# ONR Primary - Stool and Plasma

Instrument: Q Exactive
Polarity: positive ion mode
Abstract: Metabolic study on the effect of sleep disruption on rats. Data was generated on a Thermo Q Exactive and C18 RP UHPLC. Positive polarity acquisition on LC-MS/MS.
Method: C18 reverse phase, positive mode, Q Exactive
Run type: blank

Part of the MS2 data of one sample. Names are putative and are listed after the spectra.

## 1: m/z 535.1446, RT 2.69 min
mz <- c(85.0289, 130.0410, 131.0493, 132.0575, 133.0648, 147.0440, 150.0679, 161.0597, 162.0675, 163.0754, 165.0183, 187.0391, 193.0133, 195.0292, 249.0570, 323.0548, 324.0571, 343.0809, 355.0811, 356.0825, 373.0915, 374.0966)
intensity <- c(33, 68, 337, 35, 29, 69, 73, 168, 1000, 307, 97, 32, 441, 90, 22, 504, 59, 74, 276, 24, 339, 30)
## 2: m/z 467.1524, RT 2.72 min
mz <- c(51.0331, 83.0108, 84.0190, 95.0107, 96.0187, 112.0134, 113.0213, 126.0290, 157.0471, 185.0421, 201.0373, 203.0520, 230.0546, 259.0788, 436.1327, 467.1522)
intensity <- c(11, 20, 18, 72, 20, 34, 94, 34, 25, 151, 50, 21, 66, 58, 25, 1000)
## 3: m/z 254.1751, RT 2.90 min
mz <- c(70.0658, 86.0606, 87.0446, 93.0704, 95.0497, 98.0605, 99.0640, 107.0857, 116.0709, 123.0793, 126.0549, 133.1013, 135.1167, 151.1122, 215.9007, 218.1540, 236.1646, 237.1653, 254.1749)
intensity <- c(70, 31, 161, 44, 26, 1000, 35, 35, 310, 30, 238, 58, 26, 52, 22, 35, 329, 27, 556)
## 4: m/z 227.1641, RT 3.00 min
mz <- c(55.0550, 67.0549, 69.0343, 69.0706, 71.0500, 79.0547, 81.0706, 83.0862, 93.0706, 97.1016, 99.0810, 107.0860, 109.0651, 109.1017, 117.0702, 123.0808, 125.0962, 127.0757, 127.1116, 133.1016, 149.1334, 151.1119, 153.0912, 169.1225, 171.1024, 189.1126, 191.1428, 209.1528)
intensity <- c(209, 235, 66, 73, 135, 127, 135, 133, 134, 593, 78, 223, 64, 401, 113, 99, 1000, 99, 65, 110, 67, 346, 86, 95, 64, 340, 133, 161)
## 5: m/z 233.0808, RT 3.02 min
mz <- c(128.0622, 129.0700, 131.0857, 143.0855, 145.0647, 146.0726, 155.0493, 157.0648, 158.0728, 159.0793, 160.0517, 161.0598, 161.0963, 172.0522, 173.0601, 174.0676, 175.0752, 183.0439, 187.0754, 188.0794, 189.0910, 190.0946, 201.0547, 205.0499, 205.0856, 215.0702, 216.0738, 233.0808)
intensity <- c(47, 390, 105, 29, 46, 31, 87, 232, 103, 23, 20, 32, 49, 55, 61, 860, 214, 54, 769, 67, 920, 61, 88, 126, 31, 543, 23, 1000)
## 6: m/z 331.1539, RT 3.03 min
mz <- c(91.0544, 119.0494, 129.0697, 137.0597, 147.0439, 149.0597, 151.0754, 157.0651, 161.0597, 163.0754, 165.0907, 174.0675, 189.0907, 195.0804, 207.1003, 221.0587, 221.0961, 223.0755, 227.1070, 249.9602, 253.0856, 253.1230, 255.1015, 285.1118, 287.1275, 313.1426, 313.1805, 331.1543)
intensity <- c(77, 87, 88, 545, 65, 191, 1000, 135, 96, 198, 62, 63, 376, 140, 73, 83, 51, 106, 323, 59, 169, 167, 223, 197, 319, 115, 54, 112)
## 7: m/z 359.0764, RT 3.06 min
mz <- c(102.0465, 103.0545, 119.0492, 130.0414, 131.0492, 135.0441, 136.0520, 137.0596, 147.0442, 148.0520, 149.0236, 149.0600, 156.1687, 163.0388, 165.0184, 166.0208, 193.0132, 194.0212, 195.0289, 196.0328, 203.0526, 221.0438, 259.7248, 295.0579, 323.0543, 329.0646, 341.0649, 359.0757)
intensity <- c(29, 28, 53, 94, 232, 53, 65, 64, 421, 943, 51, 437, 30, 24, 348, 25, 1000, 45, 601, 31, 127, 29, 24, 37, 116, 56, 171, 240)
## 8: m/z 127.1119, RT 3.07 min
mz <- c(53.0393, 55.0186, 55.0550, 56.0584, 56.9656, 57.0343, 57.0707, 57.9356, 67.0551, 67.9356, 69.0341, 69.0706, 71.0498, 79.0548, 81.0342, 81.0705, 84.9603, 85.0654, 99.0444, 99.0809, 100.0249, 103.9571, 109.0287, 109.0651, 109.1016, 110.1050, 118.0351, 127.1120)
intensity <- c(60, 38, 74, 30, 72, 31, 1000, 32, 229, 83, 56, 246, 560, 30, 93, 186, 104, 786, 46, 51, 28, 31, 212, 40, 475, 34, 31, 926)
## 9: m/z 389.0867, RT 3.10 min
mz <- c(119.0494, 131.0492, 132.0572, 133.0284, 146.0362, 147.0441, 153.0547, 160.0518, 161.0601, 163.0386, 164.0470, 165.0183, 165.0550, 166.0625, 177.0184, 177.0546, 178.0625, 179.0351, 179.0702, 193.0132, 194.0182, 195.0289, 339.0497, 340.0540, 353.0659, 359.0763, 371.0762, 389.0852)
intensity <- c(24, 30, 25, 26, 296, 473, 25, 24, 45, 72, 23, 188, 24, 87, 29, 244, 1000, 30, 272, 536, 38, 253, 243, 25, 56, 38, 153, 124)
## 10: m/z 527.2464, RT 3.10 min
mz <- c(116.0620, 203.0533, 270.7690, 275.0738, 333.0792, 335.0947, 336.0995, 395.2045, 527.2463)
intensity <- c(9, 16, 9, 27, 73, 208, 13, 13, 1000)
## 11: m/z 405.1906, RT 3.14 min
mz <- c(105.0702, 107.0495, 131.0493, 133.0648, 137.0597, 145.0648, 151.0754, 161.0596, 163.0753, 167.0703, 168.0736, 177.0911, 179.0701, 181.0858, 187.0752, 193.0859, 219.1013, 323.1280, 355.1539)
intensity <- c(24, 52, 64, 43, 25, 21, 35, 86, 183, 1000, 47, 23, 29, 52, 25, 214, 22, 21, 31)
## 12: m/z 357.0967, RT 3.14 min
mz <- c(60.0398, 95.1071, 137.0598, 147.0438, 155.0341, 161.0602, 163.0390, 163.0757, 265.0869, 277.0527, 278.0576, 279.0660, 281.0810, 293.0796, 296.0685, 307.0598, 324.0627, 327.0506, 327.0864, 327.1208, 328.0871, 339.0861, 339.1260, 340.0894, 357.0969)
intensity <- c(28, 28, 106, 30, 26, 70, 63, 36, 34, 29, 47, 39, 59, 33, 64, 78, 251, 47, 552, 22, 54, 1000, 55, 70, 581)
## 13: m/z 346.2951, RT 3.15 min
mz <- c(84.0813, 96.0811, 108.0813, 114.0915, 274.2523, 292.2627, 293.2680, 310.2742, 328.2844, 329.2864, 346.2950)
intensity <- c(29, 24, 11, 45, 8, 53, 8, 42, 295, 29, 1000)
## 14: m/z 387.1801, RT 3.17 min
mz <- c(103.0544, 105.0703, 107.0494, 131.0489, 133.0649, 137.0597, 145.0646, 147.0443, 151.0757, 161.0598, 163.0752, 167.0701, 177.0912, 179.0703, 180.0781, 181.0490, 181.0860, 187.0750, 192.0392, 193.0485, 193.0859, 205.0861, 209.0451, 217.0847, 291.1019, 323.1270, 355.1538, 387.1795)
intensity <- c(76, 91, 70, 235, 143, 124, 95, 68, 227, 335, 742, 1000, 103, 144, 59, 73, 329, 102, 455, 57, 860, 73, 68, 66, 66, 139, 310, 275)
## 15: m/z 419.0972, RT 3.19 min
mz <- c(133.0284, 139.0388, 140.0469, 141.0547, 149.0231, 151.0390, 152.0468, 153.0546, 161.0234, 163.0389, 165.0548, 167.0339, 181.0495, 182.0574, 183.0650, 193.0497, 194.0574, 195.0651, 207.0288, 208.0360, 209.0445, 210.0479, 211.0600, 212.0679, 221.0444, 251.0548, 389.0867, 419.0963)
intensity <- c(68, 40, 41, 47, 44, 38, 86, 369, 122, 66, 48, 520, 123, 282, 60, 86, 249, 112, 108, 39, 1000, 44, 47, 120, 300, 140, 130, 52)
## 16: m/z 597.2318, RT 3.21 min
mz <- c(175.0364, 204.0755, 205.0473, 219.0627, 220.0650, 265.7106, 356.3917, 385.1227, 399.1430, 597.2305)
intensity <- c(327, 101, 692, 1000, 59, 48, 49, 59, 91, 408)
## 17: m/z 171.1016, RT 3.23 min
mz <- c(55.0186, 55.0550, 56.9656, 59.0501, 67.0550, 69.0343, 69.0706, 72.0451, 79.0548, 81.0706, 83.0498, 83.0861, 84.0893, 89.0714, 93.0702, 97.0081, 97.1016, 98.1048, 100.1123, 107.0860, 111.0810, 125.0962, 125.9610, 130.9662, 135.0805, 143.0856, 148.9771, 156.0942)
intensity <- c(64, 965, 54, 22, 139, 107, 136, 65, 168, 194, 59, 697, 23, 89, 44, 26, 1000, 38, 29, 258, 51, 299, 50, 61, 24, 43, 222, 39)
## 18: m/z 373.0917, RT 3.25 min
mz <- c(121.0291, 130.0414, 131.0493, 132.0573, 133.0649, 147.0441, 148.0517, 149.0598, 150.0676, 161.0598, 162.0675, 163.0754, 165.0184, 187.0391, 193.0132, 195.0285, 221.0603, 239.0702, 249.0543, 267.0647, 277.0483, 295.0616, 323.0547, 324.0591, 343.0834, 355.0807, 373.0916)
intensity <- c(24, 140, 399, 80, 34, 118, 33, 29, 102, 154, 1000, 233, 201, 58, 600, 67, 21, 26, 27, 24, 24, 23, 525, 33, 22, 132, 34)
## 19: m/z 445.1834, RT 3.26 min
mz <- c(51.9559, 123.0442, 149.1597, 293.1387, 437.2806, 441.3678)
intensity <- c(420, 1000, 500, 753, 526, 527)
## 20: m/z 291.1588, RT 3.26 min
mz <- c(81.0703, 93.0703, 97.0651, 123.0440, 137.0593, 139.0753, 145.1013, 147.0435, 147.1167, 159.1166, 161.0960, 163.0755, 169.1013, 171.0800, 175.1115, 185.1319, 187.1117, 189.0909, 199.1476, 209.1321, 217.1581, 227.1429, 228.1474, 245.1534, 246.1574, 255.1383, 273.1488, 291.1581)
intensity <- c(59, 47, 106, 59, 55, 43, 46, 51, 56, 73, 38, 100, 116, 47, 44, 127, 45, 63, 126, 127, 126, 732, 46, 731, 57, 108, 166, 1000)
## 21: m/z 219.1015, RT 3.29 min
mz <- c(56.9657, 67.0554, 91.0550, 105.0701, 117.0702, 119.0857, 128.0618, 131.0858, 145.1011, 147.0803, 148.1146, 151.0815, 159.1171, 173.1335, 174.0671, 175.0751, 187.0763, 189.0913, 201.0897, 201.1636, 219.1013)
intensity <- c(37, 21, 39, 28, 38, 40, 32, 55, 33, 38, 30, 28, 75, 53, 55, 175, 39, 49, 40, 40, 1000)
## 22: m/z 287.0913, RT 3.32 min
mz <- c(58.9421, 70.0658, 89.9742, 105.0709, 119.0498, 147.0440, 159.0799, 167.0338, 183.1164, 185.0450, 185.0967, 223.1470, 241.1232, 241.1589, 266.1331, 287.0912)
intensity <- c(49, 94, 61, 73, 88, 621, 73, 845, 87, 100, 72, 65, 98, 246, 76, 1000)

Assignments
1 (535.1446): Likely formula C25H26O13 ([M+H]+, ion C25H27O13+). Likely class: Coumarinolignans. (p = 0.98).
Assigned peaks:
- 131.0493 = C9H7O+
- 147.0440 = C9H7O2+
- 161.0597 = C10H9O2+
- 162.0675 = C10H10O2+•
- 163.0754 = C10H11O2+
- 165.0183 = C8H5O4+
- 193.0133 = C9H5O5+
- 195.0292 = C9H7O5+
- 323.0548 = C18H11O6+
- 343.0809 = C18H15O7+
- 355.0811 = C19H15O7+
- 373.0915 = C19H17O8+
2 (467.1524): Likely formula C20H28O11 ([M+Na]+, ion C20H28NaO11+). (p = 0.97).
Ranked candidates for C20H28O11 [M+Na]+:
- 11% COC(=O)C=Cc1ccc(OC(CO)COC2OC(CO)C(O)C(O)C2O)c(OC)c1 (in silico)
- 89% not listed
Assigned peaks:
- 83.0108 = C2H4NaO2+
- 95.0107 = C3H4NaO2+
- 113.0213 = C3H6NaO3+
- 157.0471 = C5H10NaO4+
- 185.0421 = C6H10NaO5+
- 201.0373 = C6H10NaO6+
- 203.0520 = C6H12NaO6+
- 230.0546 = C11H11NaO4+•
- 259.0788 = C9H16NaO7+
- 467.1522 = C20H28NaO11+ precursor
3 (254.1751): Composition C14H24NO3+; not identified further. (p = 0.99).
Assigned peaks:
- 70.0658 = C4H8N+
- 87.0446 = C4H7O2+
- 93.0704 = C7H9+
- 98.0605 = C5H8NO+
- 116.0709 = C5H10NO2+
- 126.0549 = C6H8NO2+
- 133.1013 = C10H13+
- 151.1122 = C10H15O+
- 236.1646 = C14H22NO2+ (loss of H2O)
- 254.1749 = C14H24NO3+ precursor
4 (227.1641): Composition C13H23O3+; not identified further. (p = 1.00).
Assigned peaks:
- 55.0550 = C4H7+
- 67.0549 = C5H7+
- 69.0343 = C4H5O+
- 69.0706 = C5H9+
- 71.0500 = C4H7O+
- 79.0547 = C6H7+
- 81.0706 = C6H9+
- 83.0862 = C6H11+
- 93.0706 = C7H9+
- 97.1016 = C7H13+
- 99.0810 = C6H11O+
- 107.0860 = C8H11+
- 109.0651 = C7H9O+
- 109.1017 = C8H13+
- 117.0702 = C9H9+
- 123.0808 = C8H11O+
- 125.0962 = C8H13O+
- 127.0757 = C7H11O2+
- 127.1116 = C8H15O+
- 133.1016 = C10H13+ (loss of C3H10O3)
- 149.1334 = C11H17+ (loss of C2H6O3)
- 151.1119 = C10H15O+ (loss of C3H8O2)
- 153.0912 = C9H13O2+ (loss of C4H10O)
- 169.1225 = C10H17O2+ (loss of C3H6O)
- 171.1024 = C9H15O3+ (loss of C4H8)
- 191.1428 = C13H19O+ (loss of 2 H2O)
5 (233.0808): Likely formula C13H12O4 ([M+H]+, ion C13H13O4+). (p = 0.94).
Assigned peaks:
- 129.0700 = C10H9+
- 131.0857 = C10H11+
- 145.0647 = C10H9O+ (loss of C3H4O3)
- 155.0493 = C11H7O+ (loss of C2H6O3)
- 157.0648 = C11H9O+ (loss of C2H4O3)
- 158.0728 = C11H10O+•
- 161.0963 = C11H13O+ (loss of C2O3)
- 173.0601 = C11H9O2+ (loss of C2H4O2)
- 174.0676 = C11H10O2+•
- 175.0752 = C11H11O2+ (loss of C2H2O2)
- 183.0439 = C12H7O2+ (loss of CH6O2)
- 187.0754 = C12H11O2+ (loss of CH2O2)
- 189.0910 = C12H13O2+ (loss of CO2)
- 201.0547 = C12H9O3+ (loss of CH4O)
- 205.0499 = C11H9O4+ (loss of C2H4)
- 215.0702 = C13H11O3+ (loss of H2O)
- 233.0808 = C13H13O4+ precursor
6 (331.1539): Likely formula C19H22O5 ([M+H]+, ion C19H23O5+).
Assigned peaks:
- 91.0544 = C7H7+
- 119.0494 = C8H7O+
- 129.0697 = C10H9+
- 137.0597 = C8H9O2+
- 147.0439 = C9H7O2+
- 149.0597 = C9H9O2+
- 151.0754 = C9H11O2+
- 157.0651 = C11H9O+
- 161.0597 = C10H9O2+
- 163.0754 = C10H11O2+
- 165.0907 = C10H13O2+
- 189.0907 = C12H13O2+
- 195.0804 = C14H11O+
- 221.0961 = C16H13O+
- 227.1070 = C15H15O2+
- 253.0856 = C16H13O3+ (loss of C3H10O2)
- 253.1230 = C17H17O2+ (loss of C2H6O3)
- 255.1015 = C16H15O3+ (loss of C3H8O2)
- 285.1118 = C17H17O4+ (loss of C2H6O)
- 287.1275 = C17H19O4+ (loss of C2H4O)
- 331.1543 = C19H23O5+ precursor
7 (359.0764): Likely formula C18H14O8 ([M+H]+, ion C18H15O8+). Likely class: Coumarinolignans. (p = 0.98).
Ranked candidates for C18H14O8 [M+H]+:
- 6% O=c1ccc2cc3c(c(O)c2o1)OC(CO)C(c1ccc(O)c(O)c1)O3 (in silico)
- 6% O=c1ccc2cc(O)c3c(c2o1)OC(CO)C(c1ccc(O)c(O)c1)O3 (in silico)
- 88% not listed
Assigned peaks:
- 119.0492 = C8H7O+
- 131.0492 = C9H7O+
- 135.0441 = C8H7O2+
- 137.0596 = C8H9O2+
- 147.0442 = C9H7O2+
- 148.0520 = C9H8O2+•
- 149.0236 = C8H5O3+
- 149.0600 = C9H9O2+
- 165.0184 = C8H5O4+
- 193.0132 = C9H5O5+
- 195.0289 = C9H7O5+
- 359.0757 = C18H15O8+ precursor
8 (127.1119): Composition C8H15O+; not identified further. May be an in-source fragment. (p = 1.00).
Assigned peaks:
- 53.0393 = C4H5+ (loss of C4H10O)
- 55.0550 = C4H7+ (loss of C4H8O)
- 57.0707 = C4H9+ (loss of C4H6O)
- 67.0551 = C5H7+ (loss of C3H8O)
- 69.0341 = C4H5O+ (loss of C4H10)
- 69.0706 = C5H9+ (loss of C3H6O)
- 71.0498 = C4H7O+ (loss of C4H8)
- 81.0705 = C6H9+ (loss of C2H6O)
- 85.0654 = C5H9O+ (loss of C3H6)
- 99.0809 = C6H11O+ (loss of C2H4)
- 109.1016 = C8H13+ (loss of H2O)
- 127.1120 = C8H15O+ precursor
9 (389.0867): Composition C19H17O9+; not identified further.
Assigned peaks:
- 146.0362 = C9H6O2+•
- 147.0441 = C9H7O2+
- 161.0601 = C10H9O2+
- 163.0386 = C9H7O3+
- 165.0183 = C8H5O4+
- 177.0546 = C10H9O3+
- 178.0625 = C10H10O3+•
- 179.0702 = C10H11O3+
- 193.0132 = C9H5O5+
- 195.0289 = C9H7O5+
- 339.0497 = C18H11O7+ (loss of CH6O2)
- 353.0659 = C19H13O7+ (loss of 2 H2O)
- 371.0762 = C19H15O8+ (loss of H2O)
- 389.0852 = C19H17O9+ precursor
10 (527.2464): Likely formula C24H40O11 ([M+Na]+, ion C24H40NaO11+). (p = 0.97).
Assigned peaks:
- 203.0533 = C6H12NaO6+
- 275.0738 = C9H16NaO8+
- 333.0792 = C11H18NaO10+
- 335.0947 = C11H20NaO10+
- 395.2045 = C19H32NaO7+
- 527.2463 = C24H40NaO11+ precursor
11 (405.1906): Composition C22H29O7+; not identified further. (p = 1.00).
Assigned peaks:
- 107.0495 = C7H7O+
- 131.0493 = C9H7O+
- 133.0648 = C9H9O+
- 161.0596 = C10H9O2+
- 163.0753 = C10H11O2+
- 167.0703 = C9H11O3+
- 181.0858 = C10H13O3+
- 193.0859 = C11H13O3+
12 (357.0967): Likely formula C19H16O7 ([M+H]+, ion C19H17O7+). (p = 0.82).
Assigned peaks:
- 137.0598 = C8H9O2+
- 161.0602 = C10H9O2+
- 163.0390 = C9H7O3+
- 281.0810 = C17H13O4+ (loss of C2H4O3)
- 307.0598 = C18H11O5+ (loss of CH6O2)
- 324.0627 = C18H12O6+•
- 327.0506 = C17H11O7+ (loss of C2H6)
- 327.0864 = C18H15O6+ (loss of CH2O)
- 339.0861 = C19H15O6+ (loss of H2O)
- 357.0969 = C19H17O7+ precursor
13 (346.2951): Likely formula C19H39NO4 ([M+H]+, ion C19H40NO4+). (p = 0.91).
Assigned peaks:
- 84.0813 = C5H10N+
- 96.0811 = C6H10N+
- 114.0915 = C6H12NO+
- 310.2742 = C19H36NO2+ (loss of 2 H2O)
- 328.2844 = C19H38NO3+ (loss of H2O)
- 346.2950 = C19H40NO4+ precursor
14 (387.1801): Composition C22H27O6+; not identified further.
Ranked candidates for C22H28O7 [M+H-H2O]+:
- 12% COCC=Cc1ccc(OC(CO)Cc2cc(OC)c(O)c(OC)c2)c(OC)c1 (in silico)
- 8% COCC=Cc1ccc(OC(COC)C(O)c2ccc(O)c(OC)c2)c(OC)c1
- 80% not listed
Assigned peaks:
- 103.0544 = C8H7+
- 105.0703 = C8H9+
- 107.0494 = C7H7O+
- 131.0489 = C9H7O+
- 133.0649 = C9H9O+
- 137.0597 = C8H9O2+
- 145.0646 = C10H9O+
- 147.0443 = C9H7O2+
- 151.0757 = C9H11O2+
- 161.0598 = C10H9O2+
- 163.0752 = C10H11O2+
- 167.0701 = C9H11O3+
- 177.0912 = C11H13O2+
- 179.0703 = C10H11O3+
- 181.0490 = C9H9O4+
- 181.0860 = C10H13O3+
- 187.0750 = C12H11O2+
- 193.0859 = C11H13O3+
- 205.0861 = C12H13O3+
- 209.0451 = C10H9O5+
- 291.1019 = C19H15O3+ (loss of C3H12O3)
- 355.1538 = C21H23O5+ (loss of CH4O)
- 387.1795 = C22H27O6+ precursor
15 (419.0972): Composition C20H19O10+; not identified further.
Assigned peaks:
- 133.0284 = C8H5O2+
- 139.0388 = C7H7O3+
- 141.0547 = C7H9O3+
- 149.0231 = C8H5O3+
- 153.0546 = C8H9O3+
- 161.0234 = C9H5O3+
- 163.0389 = C9H7O3+
- 165.0548 = C9H9O3+
- 167.0339 = C8H7O4+
- 181.0495 = C9H9O4+
- 182.0574 = C9H10O4+•
- 183.0650 = C9H11O4+
- 193.0497 = C10H9O4+
- 194.0574 = C10H10O4+•
- 195.0651 = C10H11O4+
- 207.0288 = C10H7O5+
- 209.0445 = C10H9O5+
- 211.0600 = C10H11O5+
- 212.0679 = C10H12O5+•
- 221.0444 = C11H9O5+
- 251.0548 = C12H11O6+
- 389.0867 = C19H17O9+ (loss of CH2O)
- 419.0963 = C20H19O10+ precursor
16 (597.2318): Likely formula C30H38O11 ([M+Na]+, ion C30H38NaO11+). Likely class: Dibenzylbutane lignans. (p = 0.92).
Assigned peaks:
- 175.0364 = C8H8NaO3+
- 204.0755 = C10H13NaO3+•
- 205.0473 = C9H10NaO4+
- 219.0627 = C10H12NaO4+
- 399.1430 = C20H24NaO7+
- 597.2305 = C30H38NaO11+ precursor
17 (171.1016): Composition C9H15O3+; not identified further. Likely class: Lactones.
Assigned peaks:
- 55.0186 = C3H3O+
- 55.0550 = C4H7+
- 67.0550 = C5H7+
- 69.0343 = C4H5O+
- 69.0706 = C5H9+
- 79.0548 = C6H7+ (loss of C3H8O3)
- 81.0706 = C6H9+ (loss of C3H6O3)
- 83.0498 = C5H7O+ (loss of C4H8O2)
- 83.0861 = C6H11+ (loss of C3H4O3)
- 93.0702 = C7H9+ (loss of C2H6O3)
- 97.1016 = C7H13+ (loss of C2H2O3)
- 107.0860 = C8H11+ (loss of CH2O2 + H2O)
- 111.0810 = C7H11O+ (loss of C2H4O2)
- 125.0962 = C8H13O+ (loss of CH2O2)
18 (373.0917): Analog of Cleomiscosin A (COc1cc(C2Oc3c(OC)cc4ccc(=O)oc4c3OC2CO)ccc1O); mass difference -14.0157, -CH2. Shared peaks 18, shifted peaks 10. Likely C19H16O8, observed as [M+H]+. Likely change: one CH2 fewer (demethylated form or lower homolog). The scaffold is a hypothesis.
Assigned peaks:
- 121.0291 = C7H5O2+
- 130.0414 = C9H6O+•
- 131.0493 = C9H7O+
- 133.0649 = C9H9O+
- 147.0441 = C9H7O2+
- 149.0598 = C9H9O2+
- 150.0676 = C9H10O2+•
- 161.0598 = C10H9O2+
- 162.0675 = C10H10O2+•
- 163.0754 = C10H11O2+
- 165.0184 = C8H5O4+
- 193.0132 = C9H5O5+
- 195.0285 = C9H7O5+
- 221.0603 = C15H9O2+
- 249.0543 = C16H9O3+
- 295.0616 = C17H11O5+ (loss of C2H6O3)
- 323.0547 = C18H11O6+ (loss of CH6O2)
- 373.0916 = C19H17O8+ precursor
19 (445.1834): Unknown.
20 (291.1588): Likely formula C17H22O4 ([M+H]+, ion C17H23O4+). (p = 0.93).
Assigned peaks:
- 81.0703 = C6H9+
- 93.0703 = C7H9+
- 97.0651 = C6H9O+
- 123.0440 = C7H7O2+
- 137.0593 = C8H9O2+
- 139.0753 = C8H11O2+
- 145.1013 = C11H13+
- 147.0435 = C9H7O2+
- 147.1167 = C11H15+
- 159.1166 = C12H15+
- 161.0960 = C11H13O+
- 163.0755 = C10H11O2+
- 169.1013 = C13H13+
- 171.0800 = C12H11O+
- 175.1115 = C12H15O+
- 185.1319 = C14H17+
- 187.1117 = C13H15O+
- 189.0909 = C12H13O2+
- 199.1476 = C15H19+ (loss of C2H4O4)
- 209.1321 = C16H17+ (loss of CH6O4)
- 227.1429 = C16H19O+ (loss of CH2O2 + H2O)
- 245.1534 = C16H21O2+ (loss of CH2O2)
- 255.1383 = C17H19O2+ (loss of 2 H2O)
- 273.1488 = C17H21O3+ (loss of H2O)
- 291.1581 = C17H23O4+ precursor
21 (219.1015): Composition C13H15O3+; not identified further.
Assigned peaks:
- 91.0550 = C7H7+
- 105.0701 = C8H9+
- 117.0702 = C9H9+
- 119.0857 = C9H11+
- 128.0618 = C10H8+•
- 131.0858 = C10H11+ (loss of C3H4O3)
- 145.1011 = C11H13+ (loss of C2H2O3)
- 147.0803 = C10H11O+ (loss of C3H4O2)
- 174.0671 = C11H10O2+•
- 175.0751 = C11H11O2+ (loss of C2H4O)
- 187.0763 = C12H11O2+ (loss of CH4O)
- 189.0913 = C12H13O2+ (loss of CH2O)
- 219.1013 = C13H15O3+ precursor
22 (287.0913): Not annotated.
